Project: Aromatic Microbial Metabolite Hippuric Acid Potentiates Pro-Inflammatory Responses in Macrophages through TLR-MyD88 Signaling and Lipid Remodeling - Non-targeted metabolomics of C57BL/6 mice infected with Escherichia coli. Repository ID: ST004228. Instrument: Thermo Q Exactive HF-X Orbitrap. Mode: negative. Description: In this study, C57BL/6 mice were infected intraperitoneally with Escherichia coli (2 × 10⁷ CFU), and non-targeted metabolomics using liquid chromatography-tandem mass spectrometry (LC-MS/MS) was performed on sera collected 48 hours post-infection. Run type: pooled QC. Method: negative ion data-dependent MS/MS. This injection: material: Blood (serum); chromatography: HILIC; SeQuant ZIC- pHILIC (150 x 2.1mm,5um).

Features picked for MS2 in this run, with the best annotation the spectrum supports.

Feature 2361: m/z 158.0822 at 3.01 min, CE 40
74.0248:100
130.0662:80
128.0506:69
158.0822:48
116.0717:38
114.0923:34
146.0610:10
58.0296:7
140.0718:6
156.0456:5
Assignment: Fragment formulas: 116.0717 C5H10NO2-, 114.0923 C6H12NO-, 74.0248 C2H4NO2-, 58.0296 C2H4NO-. Likely formula C7H13NO3 ([M-H]-, ion C7H12NO3-).
Ranked candidates for C7H13NO3 [M-H]-: 0.10 2-methylbutyrylglycine, CCC(C)C(=O)NCC(=O)O; 0.06 Gly-C5:0, CCCCC(=O)NCC(=O)O; 0.04 C2:0 N-Acyl 5-aminovaleric acid, CC(=O)NCCCCC(=O)O; 0.80 other

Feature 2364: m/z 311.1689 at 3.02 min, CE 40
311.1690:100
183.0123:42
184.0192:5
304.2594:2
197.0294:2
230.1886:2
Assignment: Likely formula C17H28O3S ([M-H]-, ion C17H27O3S-). Class: Benzene and substituted derivatives.
Ranked candidates for C17H28O3S [M-H]-: 0.13 4-undecan-3-ylbenzenesulfonic acid, CCCCCCCCC(CC)c1ccc(S(=O)(=O)O)cc1; 0.11 4-undecan-6-ylbenzenesulfonic acid, CCCCCC(CCCCC)c1ccc(S(=O)(=O)O)cc1; 0.07 C11-LAS, CCCCCCC(CCCC)c1ccc(S(=O)(=O)O)cc1; 0.07 4-undecan-2-ylbenzenesulfonic acid, CCCCCCCCCC(C)c1ccc(S(=O)(=O)O)cc1; 0.62 other

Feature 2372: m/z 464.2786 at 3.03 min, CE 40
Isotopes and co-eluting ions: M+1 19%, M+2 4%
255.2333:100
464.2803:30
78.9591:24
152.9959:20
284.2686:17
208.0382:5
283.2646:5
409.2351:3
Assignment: Main product ions: 255.2333 C16H31O2-, 208.0382 C6H11NO5P-, 152.9959 C3H6O5P-, 78.9591 O3P-. Likely formula C22H44NO7P ([M-H]-, ion C22H43NO7P-). Class: Glycerophospholipids.

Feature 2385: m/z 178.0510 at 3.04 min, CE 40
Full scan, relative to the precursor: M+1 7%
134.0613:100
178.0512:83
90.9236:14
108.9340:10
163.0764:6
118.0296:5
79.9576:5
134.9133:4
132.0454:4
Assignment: Fragment formulas: 134.0613 C8H8NO-, 118.0296 C7H4NO-. Likely formula C9H9NO3 ([M-H]-, ion C9H8NO3-).
Ranked candidates for C9H9NO3 [M-H]-: 0.19 Hippuric acid, O=C(O)CNC(=O)c1ccccc1; 0.10 [CH-]=[NH+]C1=CC2OC2(C=CC(=O)O)C1; 0.05 3,4-dihydro-2H-1,4-benzoxazine-2-carboxylic acid, O=C(O)C1CNc2ccccc2O1; 0.03 4-Acetamidobenzoic acid, CC(=O)Nc1ccc(C(=O)O)cc1; 0.63 other

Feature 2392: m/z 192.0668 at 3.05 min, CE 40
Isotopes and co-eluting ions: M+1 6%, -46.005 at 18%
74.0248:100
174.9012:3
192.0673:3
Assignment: The ion is C10H10NO3-.

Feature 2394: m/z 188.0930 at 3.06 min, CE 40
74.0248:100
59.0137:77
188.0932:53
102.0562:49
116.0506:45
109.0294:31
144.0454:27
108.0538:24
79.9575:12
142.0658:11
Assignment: Fragment formulas: 116.0506 C8H6N-, 102.0562 C4H8NO2-, 74.0248 C2H4NO2-, 59.0137 C2H3O2-. The ion is C8H14NO4-.

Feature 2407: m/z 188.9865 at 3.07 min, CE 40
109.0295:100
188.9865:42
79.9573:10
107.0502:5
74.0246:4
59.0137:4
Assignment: Fragments: 109.0295 C6H5O2-, 59.0137 C2H3O2-. Likely formula C6H6O5S ([M-H]-, ion C6H5O5S-).
Ranked candidates for C6H6O5S [M-H]-: 0.13 Pyrocatechol sulfate, O=S(=O)(O)Oc1ccccc1O; 0.08 resorcinol sulfate, O=S(=O)(O)Oc1cccc(O)c1; 0.04 Quinol sulfate, O=S(=O)(O)Oc1ccc(O)cc1; 0.75 other

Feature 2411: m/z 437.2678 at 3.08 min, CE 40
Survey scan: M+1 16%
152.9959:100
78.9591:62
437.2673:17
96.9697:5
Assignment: Characteristic ions: 152.9959 glycerophosphate minus water, 78.9591 metaphosphate. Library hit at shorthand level: LPA 18:0 | C21H43O7P | [M-H]-. Class: lysophosphatidic acid.

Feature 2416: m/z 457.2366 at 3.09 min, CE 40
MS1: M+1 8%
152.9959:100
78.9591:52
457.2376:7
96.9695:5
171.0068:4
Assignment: Fragment formulas: 152.9959 C3H6O5P-, 78.9591 O3P-. The ion is C23H38O7P-. Class: Glycerophospholipids.

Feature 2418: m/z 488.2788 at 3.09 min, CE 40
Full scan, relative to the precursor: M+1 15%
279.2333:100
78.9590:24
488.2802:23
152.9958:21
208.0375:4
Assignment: Formula only (level 4): C24H44NO7P, [M-H]-.

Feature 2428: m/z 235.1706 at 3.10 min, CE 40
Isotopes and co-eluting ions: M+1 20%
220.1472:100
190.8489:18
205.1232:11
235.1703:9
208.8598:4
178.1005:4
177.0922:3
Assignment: Likely formula C15H24O2 ([M-H]-, ion C15H23O2-). Class: Phenols.
Ranked candidates for C15H24O2 [M-H]-: 0.31 2,6-di-tert-butyl-4-methoxyphenol, COc1cc(C(C)(C)C)c(O)c(C(C)(C)C)c1; 0.16 2,5-Di-tert-butyl-4-methoxyphenol, COc1cc(C(C)(C)C)c(O)cc1C(C)(C)C; 0.53 other

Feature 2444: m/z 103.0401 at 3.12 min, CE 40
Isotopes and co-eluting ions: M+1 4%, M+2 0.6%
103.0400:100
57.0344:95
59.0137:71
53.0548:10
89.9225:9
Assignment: Assigned ions: 59.0137 C2H3O2-, 57.0344 C3H5O-. The ion is C4H7O3-.

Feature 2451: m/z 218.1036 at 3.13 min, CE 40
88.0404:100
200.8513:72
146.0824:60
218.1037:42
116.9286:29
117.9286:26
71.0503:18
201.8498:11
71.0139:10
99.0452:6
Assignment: Main product ions: 146.0824 C6H12NO3-, 99.0452 C5H7O2-, 88.0404 C3H6NO2-, 71.0503 C4H7O-, 71.0139 C3H3O2-. The ion is C9H16NO5-.

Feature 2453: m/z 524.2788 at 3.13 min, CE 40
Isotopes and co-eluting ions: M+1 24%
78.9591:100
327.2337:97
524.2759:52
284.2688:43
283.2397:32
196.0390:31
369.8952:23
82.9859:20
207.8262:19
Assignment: Peaks explained: 327.2337 C22H31O2-, 196.0390 C5H11NO5P-, 78.9591 O3P-. Level 3: LPE 22:6 | C27H44NO7P | [M-H]-.

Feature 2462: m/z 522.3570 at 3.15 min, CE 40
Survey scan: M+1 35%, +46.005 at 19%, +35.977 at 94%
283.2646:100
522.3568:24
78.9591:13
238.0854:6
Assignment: Main product ions: 283.2646 C18H35O2-, 238.0854 C8H17NO5P-, 78.9591 O3P-. The ion is C26H53NO7P-. Class: Glycerophospholipids.

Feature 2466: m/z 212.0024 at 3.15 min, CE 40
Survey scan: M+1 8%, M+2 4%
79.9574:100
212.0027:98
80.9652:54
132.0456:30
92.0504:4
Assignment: The precursor loses O3S (sulfur trioxide) to 132.0456. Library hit: Indoxyl sulfate; C8H7NO4S; [M-H]-; O=S(=O)(O)Oc1c[nH]c2ccccc12.

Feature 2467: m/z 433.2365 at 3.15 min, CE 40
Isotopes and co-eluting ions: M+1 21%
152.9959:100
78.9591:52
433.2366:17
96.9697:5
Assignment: Assigned ions: 152.9959 C3H6O5P-, 96.9697 H2O4P-, 78.9591 O3P-. Likely formula C21H39O7P ([M-H]-, ion C21H38O7P-).

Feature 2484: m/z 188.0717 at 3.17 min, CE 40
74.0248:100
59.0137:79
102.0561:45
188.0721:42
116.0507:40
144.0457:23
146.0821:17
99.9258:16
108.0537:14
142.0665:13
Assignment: Fragments: 74.0248 C2H4NO2-, 59.0137 C2H3O2-. The ion is C11H10NO2-. Class: Indoles and derivatives.

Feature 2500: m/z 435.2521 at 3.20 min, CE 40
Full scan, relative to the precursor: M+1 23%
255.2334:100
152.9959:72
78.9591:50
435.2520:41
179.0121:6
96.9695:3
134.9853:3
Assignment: Peaks explained: 255.2334 C16H31O2-, 179.0121 C5H8O5P-, 152.9959 C3H6O5P-, 78.9591 O3P-. The ion is C21H40O7P-. Class: Glycerophospholipids.

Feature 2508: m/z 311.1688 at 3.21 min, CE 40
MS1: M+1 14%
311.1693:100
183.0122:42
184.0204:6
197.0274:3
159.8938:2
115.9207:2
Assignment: Main product ions: 197.0274 C9H9O3S-, 183.0122 C8H7O3S-. Likely formula C17H28O3S ([M-H]-, ion C17H27O3S-). Class: Benzene and substituted derivatives.
Ranked candidates for C17H28O3S [M-H]-: 0.13 4-undecan-3-ylbenzenesulfonic acid, CCCCCCCCC(CC)c1ccc(S(=O)(=O)O)cc1; 0.11 4-undecan-6-ylbenzenesulfonic acid, CCCCCC(CCCCC)c1ccc(S(=O)(=O)O)cc1; 0.07 C11-LAS, CCCCCCC(CCCC)c1ccc(S(=O)(=O)O)cc1; 0.07 4-undecan-2-ylbenzenesulfonic acid, CCCCCCCCCC(C)c1ccc(S(=O)(=O)O)cc1; 0.62 other

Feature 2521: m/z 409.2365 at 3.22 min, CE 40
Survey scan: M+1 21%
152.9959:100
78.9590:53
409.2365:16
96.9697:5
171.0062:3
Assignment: Peaks explained: 152.9959 C3H6O5P-, 96.9697 H2O4P-, 78.9590 O3P-. The ion is C19H38O7P-. Class: Glycerophospholipids.

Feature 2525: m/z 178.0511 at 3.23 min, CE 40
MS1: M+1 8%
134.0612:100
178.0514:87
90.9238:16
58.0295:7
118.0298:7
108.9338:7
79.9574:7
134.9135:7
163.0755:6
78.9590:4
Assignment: Fragment formulas: 134.0612 C8H8NO-, 118.0298 C7H4NO-, 58.0295 C2H4NO-. Likely formula C9H9NO3 ([M-H]-, ion C9H8NO3-).
Ranked candidates for C9H9NO3 [M-H]-: 0.19 Hippuric acid, O=C(O)CNC(=O)c1ccccc1; 0.10 [CH-]=[NH+]C1=CC2OC2(C=CC(=O)O)C1; 0.05 3,4-dihydro-2H-1,4-benzoxazine-2-carboxylic acid, O=C(O)C1CNc2ccccc2O1; 0.03 4-Acetamidobenzoic acid, CC(=O)Nc1ccc(C(=O)O)cc1; 0.63 other

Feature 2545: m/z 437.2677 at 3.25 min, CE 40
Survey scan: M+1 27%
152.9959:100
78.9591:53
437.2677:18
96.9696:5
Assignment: Assigned ions: 152.9959 C3H6O5P-, 78.9591 O3P-. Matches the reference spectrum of LPA 18:0: C21H43O7P, ion [M-H]-. The spectrum gives chain length, not branching or attachment site.

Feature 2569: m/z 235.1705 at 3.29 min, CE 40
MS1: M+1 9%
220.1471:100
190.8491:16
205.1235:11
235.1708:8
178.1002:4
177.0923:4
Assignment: Likely formula C15H24O2 ([M-H]-, ion C15H23O2-). Class: Phenols.
Ranked candidates for C15H24O2 [M-H]-: 0.31 2,6-di-tert-butyl-4-methoxyphenol, COc1cc(C(C)(C)C)c(O)c(C(C)(C)C)c1; 0.16 2,5-Di-tert-butyl-4-methoxyphenol, COc1cc(C(C)(C)C)c(O)cc1C(C)(C)C; 0.53 other

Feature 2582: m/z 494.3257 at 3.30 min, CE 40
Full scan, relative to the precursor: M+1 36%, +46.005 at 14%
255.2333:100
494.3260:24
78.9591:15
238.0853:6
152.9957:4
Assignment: Assigned ions: 255.2333 C16H31O2-, 78.9591 O3P-. The ion is C24H49NO7P-. Class: Glycerophospholipids.

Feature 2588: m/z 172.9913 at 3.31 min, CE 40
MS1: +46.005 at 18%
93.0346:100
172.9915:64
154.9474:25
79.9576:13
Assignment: C6H6O4S, seen as [M-H]-; assigned to Phenylsulfate, O=S(=O)(O)Oc1ccccc1. Class: Organic sulfuric acids and derivatives.
Ranked candidates for C6H6O4S [M-H]-: 0.90 Phenylsulfate, O=S(=O)(O)Oc1ccccc1; 0.10 other

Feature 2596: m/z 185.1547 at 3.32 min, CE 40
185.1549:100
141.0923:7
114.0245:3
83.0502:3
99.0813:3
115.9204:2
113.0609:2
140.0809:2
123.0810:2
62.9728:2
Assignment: Fragments: 141.0923 C8H13O2-, 83.0502 C5H7O-. The ion is C11H21O2-.

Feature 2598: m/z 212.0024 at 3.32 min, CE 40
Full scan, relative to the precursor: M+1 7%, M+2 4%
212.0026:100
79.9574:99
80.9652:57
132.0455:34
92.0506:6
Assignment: Neutral losses: O3S (sulfur trioxide) to 132.0455. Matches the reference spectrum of Indoxyl sulfate. Formula C8H7NO4S, ion [M-H]-, structure O=S(=O)(O)Oc1c[nH]c2ccccc12.

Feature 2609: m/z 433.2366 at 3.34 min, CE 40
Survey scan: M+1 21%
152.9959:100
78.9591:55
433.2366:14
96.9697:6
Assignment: Assigned ions: 152.9959 C3H6O5P-, 78.9591 O3P-. Likely formula C21H39O7P ([M-H]-, ion C21H38O7P-).

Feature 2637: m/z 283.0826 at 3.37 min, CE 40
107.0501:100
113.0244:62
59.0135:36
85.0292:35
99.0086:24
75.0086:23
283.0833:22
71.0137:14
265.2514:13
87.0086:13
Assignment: Main product ions: 113.0244 C5H5O3-, 107.0501 C7H7O-, 99.0086 C4H3O3-, 85.0292 C4H5O2-, 75.0086 C2H3O3-, 59.0135 C2H3O2-. Level 3: C13H16O7 | [M-H]- | P-cresol glucuronide or isomer | OC1C(Oc2ccc(C)cc2)OC(C(=O)O)C(O)C1O

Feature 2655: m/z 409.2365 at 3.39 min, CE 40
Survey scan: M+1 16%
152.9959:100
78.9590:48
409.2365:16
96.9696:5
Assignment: The ion is C19H38O7P-. Class: Glycerophospholipids.

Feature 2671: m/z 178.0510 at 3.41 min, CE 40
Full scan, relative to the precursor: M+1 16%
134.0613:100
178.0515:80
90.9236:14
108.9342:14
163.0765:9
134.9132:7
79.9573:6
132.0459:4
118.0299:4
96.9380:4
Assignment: Likely formula C9H9NO3 ([M-H]-, ion C9H8NO3-).
Ranked candidates for C9H9NO3 [M-H]-: 0.19 Hippuric acid, O=C(O)CNC(=O)c1ccccc1; 0.10 [CH-]=[NH+]C1=CC2OC2(C=CC(=O)O)C1; 0.05 3,4-dihydro-2H-1,4-benzoxazine-2-carboxylic acid, O=C(O)C1CNc2ccccc2O1; 0.03 4-Acetamidobenzoic acid, CC(=O)Nc1ccc(C(=O)O)cc1; 0.63 other

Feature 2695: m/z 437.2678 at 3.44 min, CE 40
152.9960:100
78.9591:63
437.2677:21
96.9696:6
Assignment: Marker ions: 152.9960 glycerophosphate minus water, 96.9696 dihydrogen phosphate, 78.9591 metaphosphate. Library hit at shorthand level: LPA 18:0 | C21H43O7P | [M-H]-. The spectrum gives chain length, not branching or attachment site.

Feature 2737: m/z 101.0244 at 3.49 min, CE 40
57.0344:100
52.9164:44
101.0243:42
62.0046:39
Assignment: The ion is C4H5O3-.

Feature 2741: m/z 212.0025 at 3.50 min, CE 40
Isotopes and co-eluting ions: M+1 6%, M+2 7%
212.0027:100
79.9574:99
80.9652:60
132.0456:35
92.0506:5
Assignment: Neutral losses: O3S (sulfur trioxide) to 132.0456. C8H7NO4S, seen as [M-H]-. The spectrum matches Indoxyl sulfate, O=S(=O)(O)Oc1c[nH]c2ccccc12 (MSI level 2). Regioisomers cannot be ruled out by MS2. Belongs to Organic acids and derivatives / Organic sulfuric acids and derivatives.

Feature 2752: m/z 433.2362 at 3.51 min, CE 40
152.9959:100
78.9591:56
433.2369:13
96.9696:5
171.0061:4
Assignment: Peaks explained: 152.9959 C3H6O5P-, 96.9696 H2O4P-, 78.9591 O3P-. Likely formula C21H39O7P ([M-H]-, ion C21H38O7P-). Class: Glycerophospholipids.

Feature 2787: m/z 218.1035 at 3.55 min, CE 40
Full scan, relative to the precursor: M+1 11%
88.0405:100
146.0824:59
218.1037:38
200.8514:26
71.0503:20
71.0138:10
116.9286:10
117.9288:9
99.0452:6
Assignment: Peaks explained: 146.0824 C6H12NO3-, 88.0405 C3H6NO2-, 71.0503 C4H7O-. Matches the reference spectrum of pantothenic acid. Formula C9H17NO5, ion [M-H]-, structure CC(C)(CO)C(O)C(=O)NCCC(=O)O. Stereochemistry is not determined. Compound class: Organooxygen compounds.

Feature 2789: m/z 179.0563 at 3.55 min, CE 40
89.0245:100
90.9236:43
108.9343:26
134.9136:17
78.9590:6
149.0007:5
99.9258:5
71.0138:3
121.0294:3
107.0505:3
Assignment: The ion is C6H11O6-.
